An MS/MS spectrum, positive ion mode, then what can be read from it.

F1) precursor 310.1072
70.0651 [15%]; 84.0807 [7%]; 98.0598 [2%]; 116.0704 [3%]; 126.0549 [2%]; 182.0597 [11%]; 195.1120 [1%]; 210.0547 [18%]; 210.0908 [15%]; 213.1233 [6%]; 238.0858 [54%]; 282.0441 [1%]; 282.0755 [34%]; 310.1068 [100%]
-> Formula only (level 4): C18H15NO4, [M+H]+. Retention 1.1 min.
Assigned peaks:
  70.0651 = C4H8N+
  182.0597 = C12H8NO+
  210.0547 = C13H8NO2+
  210.0908 = C14H12NO+
  238.0858 = C15H12NO2+ (C3H4O2 lost)
  282.0755 = C16H12NO4+ (C2H4 lost)
  310.1068 = precursor

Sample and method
Organism or sample type: Mus musculus
Instrument: Q Exactive
Study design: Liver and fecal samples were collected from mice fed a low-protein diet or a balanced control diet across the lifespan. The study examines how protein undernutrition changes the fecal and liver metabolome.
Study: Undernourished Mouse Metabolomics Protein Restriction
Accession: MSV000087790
